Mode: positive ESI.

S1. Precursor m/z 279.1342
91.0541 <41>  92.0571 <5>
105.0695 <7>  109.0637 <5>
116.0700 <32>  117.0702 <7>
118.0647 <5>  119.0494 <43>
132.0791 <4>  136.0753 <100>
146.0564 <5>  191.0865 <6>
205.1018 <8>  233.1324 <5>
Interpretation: tyrosyl-proline, NC(Cc1ccc(O)cc1)C(=O)N1CCCC1C(=O)O or a close isomer (C14H18N2O4, [M+H]+). Estimated probability 0.91. RT 0.7 min.
Possible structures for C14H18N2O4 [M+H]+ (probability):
- tyrosyl-proline, NC(Cc1ccc(O)cc1)C(=O)N1CCCC1C(=O)O: 91%
- none of these: 9%
Peak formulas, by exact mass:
- 91.0541: C7H7+
- 105.0695: C8H9+
- 116.0700: C5H10NO2+
- 117.0702: C9H9+
- 118.0647: C8H8N+
- 119.0494: C8H7O+
- 136.0753: C8H10NO+

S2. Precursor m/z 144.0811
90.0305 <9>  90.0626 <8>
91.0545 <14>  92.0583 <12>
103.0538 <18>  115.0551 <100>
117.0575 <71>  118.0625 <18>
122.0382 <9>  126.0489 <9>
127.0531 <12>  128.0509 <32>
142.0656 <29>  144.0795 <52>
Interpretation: The ion is C10H10N+. Class: Indoles and derivatives. Estimated probability 1.00. RT 1.2 min.
Peak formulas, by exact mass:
- 91.0545: C7H7+
- 103.0538: C8H7+
- 115.0551: C9H7+
- 117.0575: C8H7N+•
- 144.0795: C10H10N+ (precursor)

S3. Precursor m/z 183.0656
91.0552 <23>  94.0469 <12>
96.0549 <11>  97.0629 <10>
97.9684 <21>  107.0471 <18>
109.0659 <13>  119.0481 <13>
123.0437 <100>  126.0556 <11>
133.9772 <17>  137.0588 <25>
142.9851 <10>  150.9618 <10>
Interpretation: The ion is C9H11O4+. Estimated probability 1.00. RT 1.2 min.
Peak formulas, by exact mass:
- 91.0552: C7H7+
- 119.0481: C8H7O+
- 123.0437: C7H7O2+
- 137.0588: C8H9O2+

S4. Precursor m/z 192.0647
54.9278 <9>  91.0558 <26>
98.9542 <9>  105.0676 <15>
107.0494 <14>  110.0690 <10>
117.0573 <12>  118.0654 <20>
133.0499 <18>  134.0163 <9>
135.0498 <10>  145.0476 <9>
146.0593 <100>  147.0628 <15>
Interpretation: The ion is C10H10NO3+. Estimated probability 0.96. RT 2.1 min.
Possible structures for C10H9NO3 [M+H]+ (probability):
- 5-hydroxyindole-3-acetic acid, O=C(O)Cc1c[nH]c2ccc(O)cc12: 28%
- none of these: 72%
Peak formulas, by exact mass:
- 107.0494: C7H7O+
- 117.0573: C8H7N+•
- 118.0654: C8H8N+
- 146.0593: C9H8NO+

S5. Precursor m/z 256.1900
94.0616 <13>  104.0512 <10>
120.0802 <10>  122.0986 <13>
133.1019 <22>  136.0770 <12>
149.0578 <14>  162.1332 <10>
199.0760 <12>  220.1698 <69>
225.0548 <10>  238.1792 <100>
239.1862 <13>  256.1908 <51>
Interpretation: The ion is C14H26NO3+. Estimated probability 0.95. RT 2.4 min.
Peak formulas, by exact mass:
- 120.0802: C8H10N+
- 133.1019: C10H13+
- 220.1698: C14H22NO+
- 238.1792: C14H24NO2+
- 256.1908: C14H26NO3+ (precursor)

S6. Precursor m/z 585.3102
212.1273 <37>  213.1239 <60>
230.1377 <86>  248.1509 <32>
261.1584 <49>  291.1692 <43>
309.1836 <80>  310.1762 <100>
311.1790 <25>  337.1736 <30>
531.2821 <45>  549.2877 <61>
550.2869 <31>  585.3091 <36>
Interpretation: Ion C27H45N4O10+, likely [M+H]+ of C27H44N4O10; structure open. Class: Carboxylic acids and derivatives. Estimated probability 0.90. RT 2.4 min.
Possible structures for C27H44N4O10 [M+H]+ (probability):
- CC(C)CC(NCC(=O)C(O)C(O)C(O)CO)C(=O)N1CCCC1C(=O)N1CCCC1C(=O)N1CCCC1C(=O)O (in silico): 15%
- CCC(C)C(NCC(=O)C(O)C(O)C(O)CO)C(=O)N1CCCC1C(=O)N1CCCC1C(=O)N1CCCC1C(=O)O (in silico): 5%
- none of these: 80%
Peak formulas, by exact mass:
- 212.1273: C11H18NO3+
- 213.1239: C10H17N2O3+
- 230.1377: C11H20NO4+
- 248.1509: C14H20N2O2+•
- 261.1584: C15H21N2O2+
- 291.1692: C16H23N2O3+
- 309.1836: C21H25O2+
- 310.1762: C15H24N3O4+
- 531.2821: C27H39N4O7+
- 585.3091: C27H45N4O10+ (precursor)

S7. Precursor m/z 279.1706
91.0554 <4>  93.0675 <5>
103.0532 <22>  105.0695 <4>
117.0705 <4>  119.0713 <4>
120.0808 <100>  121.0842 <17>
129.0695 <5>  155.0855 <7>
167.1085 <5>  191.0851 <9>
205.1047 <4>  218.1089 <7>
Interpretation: Level 3: C15H22N2O3 | [M+H]+ | Phenylalanylisoleucine or isomer | CCC(C)C(NC(=O)C(N)Cc1ccccc1)C(=O)O Ambiguous: H-Phe-Leu-OH (CC(C)CC(NC(=O)C(N)Cc1ccccc1)C(=O)O) fits too. RT 2.8 min.
Peak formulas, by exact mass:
- 103.0532: C8H7+
- 120.0808: C8H10N+

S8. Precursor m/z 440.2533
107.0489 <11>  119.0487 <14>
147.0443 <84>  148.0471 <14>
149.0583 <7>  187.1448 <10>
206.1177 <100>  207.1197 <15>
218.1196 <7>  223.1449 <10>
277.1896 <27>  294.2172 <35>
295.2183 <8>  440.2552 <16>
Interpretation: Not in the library, but it fragments like Dicoumaroyl Spermidine (O=C(C=Cc1ccc(O)cc1)NCCCCNCCCNC(=O)C=Cc1ccc(O)cc1) offset by +2.0157 = +H2. Likely C25H33N3O4, observed as [M+H]+. The scaffold is a hypothesis. RT 3.2 min.
Peak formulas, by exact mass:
- 119.0487: C8H7O+
- 147.0443: C9H7O2+
- 206.1177: C12H16NO2+
- 223.1449: C12H19N2O2+
- 277.1896: C16H25N2O2+
- 294.2172: C16H28N3O2+
- 440.2552: C25H34N3O4+ (precursor)

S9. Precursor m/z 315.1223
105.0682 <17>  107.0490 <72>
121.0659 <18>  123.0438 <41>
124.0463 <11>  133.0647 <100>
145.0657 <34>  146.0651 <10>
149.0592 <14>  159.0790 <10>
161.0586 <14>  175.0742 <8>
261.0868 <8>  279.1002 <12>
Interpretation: Ion C18H19O5+, likely [M+H]+ of C18H18O5; structure open. Estimated probability 0.90. RT 3.9 min.
Possible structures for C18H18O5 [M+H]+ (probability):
- 5-Hydroxyenterolactone, O=C1OCC(Cc2cccc(O)c2)C1Cc1cc(O)cc(O)c1: 21%
- 4'-Hydroxyenterolactone, O=C1OCC(Cc2ccc(O)c(O)c2)C1Cc1cccc(O)c1: 10%
- 4-Hydroxyenterolactone, O=C1OCC(Cc2cccc(O)c2)C1Cc1ccc(O)c(O)c1: 8%
- 2-Hydroxyenterolactone, O=C1OCC(Cc2cccc(O)c2)C1Cc1cccc(O)c1O: 4%
- 6-Hydroxyenterolactone, O=C1OCC(Cc2cccc(O)c2)C1Cc1cc(O)ccc1O: 4%
- none of these: 53%
Peak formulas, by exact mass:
- 107.0490: C7H7O+
- 123.0438: C7H7O2+
- 133.0647: C9H9O+
- 145.0657: C10H9O+
- 149.0592: C9H9O2+
- 161.0586: C10H9O2+
- 175.0742: C11H11O2+
- 279.1002: C18H15O3+

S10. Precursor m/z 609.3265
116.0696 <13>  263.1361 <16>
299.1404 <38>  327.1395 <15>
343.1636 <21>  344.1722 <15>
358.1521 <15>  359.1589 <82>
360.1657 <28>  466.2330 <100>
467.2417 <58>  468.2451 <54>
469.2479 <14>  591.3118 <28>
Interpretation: Ion C33H45N4O7+, likely [M+H]+ of C33H44N4O7; structure open. Class: Tetrapyrroles and derivatives. Estimated probability 0.95. RT 4.0 min.
Peak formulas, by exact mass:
- 299.1404: C17H19N2O3+
- 327.1395: C23H19O2+
- 343.1636: C19H23N2O4+
- 358.1521: C19H22N2O5+•
- 359.1589: C19H23N2O5+
- 466.2330: C26H32N3O5+
- 467.2417: C28H35O6+

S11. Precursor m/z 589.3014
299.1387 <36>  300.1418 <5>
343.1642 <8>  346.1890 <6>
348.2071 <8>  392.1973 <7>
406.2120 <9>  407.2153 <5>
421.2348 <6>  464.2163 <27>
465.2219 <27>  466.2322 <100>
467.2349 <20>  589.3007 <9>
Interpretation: Ion C33H41N4O6+, likely [M+H]+ of C33H40N4O6; structure open. Estimated probability 0.97. RT 4.7 min.
Possible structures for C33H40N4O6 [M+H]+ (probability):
- CC=C1C(=CC2=NC(=Cc3[nH]c(CC4NC(=O)C(CC)=C4C)c(C)c3CCC(=O)O)C(CCC(=O)O)=C2C)NC(=O)C1C (in silico): 12%
- none of these: 88%
Peak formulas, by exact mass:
- 299.1387: C17H19N2O3+
- 343.1642: C19H23N2O4+
- 348.2071: C22H26N3O+
- 392.1973: C23H26N3O3+
- 406.2120: C24H28N3O3+
- 407.2153: C21H31N2O6+
- 464.2163: C26H30N3O5+
- 466.2322: C26H32N3O5+
- 589.3007: C33H41N4O6+ (precursor)

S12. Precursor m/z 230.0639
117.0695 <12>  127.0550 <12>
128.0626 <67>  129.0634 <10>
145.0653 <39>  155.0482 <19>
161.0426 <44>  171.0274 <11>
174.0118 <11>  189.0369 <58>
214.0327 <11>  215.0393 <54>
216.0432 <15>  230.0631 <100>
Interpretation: The ion is C13H12NOS+. Estimated probability 0.97. RT 5.2 min.
Peak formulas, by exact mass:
- 117.0695: C9H9+
- 127.0550: C10H7+
- 128.0626: C10H8+•
- 145.0653: C10H9O+
- 155.0482: C11H7O+
- 161.0426: C10H9S+
- 189.0369: C11H9OS+
- 214.0327: C12H8NOS+
- 215.0393: C12H9NOS+•
- 230.0631: C13H12NOS+ (precursor)

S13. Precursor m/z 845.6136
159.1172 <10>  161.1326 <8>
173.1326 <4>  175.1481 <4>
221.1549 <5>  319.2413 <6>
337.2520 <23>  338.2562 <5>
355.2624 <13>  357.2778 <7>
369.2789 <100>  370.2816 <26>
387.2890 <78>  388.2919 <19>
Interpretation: The ion is C50H85O10+. Estimated probability 0.99. RT 5.6 min.
Possible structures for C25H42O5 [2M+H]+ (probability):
- Cholic Acid, Methyl Ester, COC(=O)CCC(C)C1CCC2C3C(O)CC4CC(O)CCC4(C)C3CC(O)C12C: 30%
- COC(=O)CCC(C)C1CC(O)C2C3C(O)CC4CC(O)CCC4(C)C3CCC12C: 4%
- COC(=O)CCC(C)C1CCC2C3CCC4(O)CC(O)CCC4(C)C3CC(O)C12C: 3%
- none of these: 63%
Peak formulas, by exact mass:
- 159.1172: C12H15+
- 161.1326: C12H17+
- 173.1326: C13H17+
- 175.1481: C13H19+
- 319.2413: C24H31+
- 337.2520: C24H33O+
- 355.2624: C24H35O2+
- 357.2778: C24H37O2+
- 369.2789: C25H37O2+
- 387.2890: C25H39O3+

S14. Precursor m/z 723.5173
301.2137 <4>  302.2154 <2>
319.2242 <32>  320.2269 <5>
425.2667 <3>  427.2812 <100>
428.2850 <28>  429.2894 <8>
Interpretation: No confident match or formula. RT 6.6 min.

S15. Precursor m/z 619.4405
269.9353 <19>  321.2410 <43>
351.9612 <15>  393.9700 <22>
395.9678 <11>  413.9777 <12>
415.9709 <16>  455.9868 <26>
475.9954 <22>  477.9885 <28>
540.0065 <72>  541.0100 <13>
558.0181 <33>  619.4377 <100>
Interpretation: Not annotated. RT 7.4 min.

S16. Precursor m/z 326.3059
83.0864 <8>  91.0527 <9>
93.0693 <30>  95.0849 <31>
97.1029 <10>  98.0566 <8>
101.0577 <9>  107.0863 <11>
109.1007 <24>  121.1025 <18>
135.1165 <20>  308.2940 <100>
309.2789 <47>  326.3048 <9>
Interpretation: The ion is C20H40NO2+. Estimated probability 1.00. RT 7.6 min.
Peak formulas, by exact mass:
- 83.0864: C6H11+
- 93.0693: C7H9+
- 95.0849: C7H11+
- 107.0863: C8H11+
- 109.1007: C8H13+
- 135.1165: C10H15+
- 308.2940: C20H38NO+
- 309.2789: C20H37O2+
- 326.3048: C20H40NO2+ (precursor)

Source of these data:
Source: Mus musculus
Mass spectrometer: maXis
Study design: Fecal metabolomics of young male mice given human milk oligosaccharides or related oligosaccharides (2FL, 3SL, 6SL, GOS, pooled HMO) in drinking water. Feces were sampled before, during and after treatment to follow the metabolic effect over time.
Treatment: drinking water only (control)
Material: feces
Treatment stage: Post-treatment
Method: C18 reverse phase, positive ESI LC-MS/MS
Time: day after treatment: d15
Keywords: Metabolomics
MassIVE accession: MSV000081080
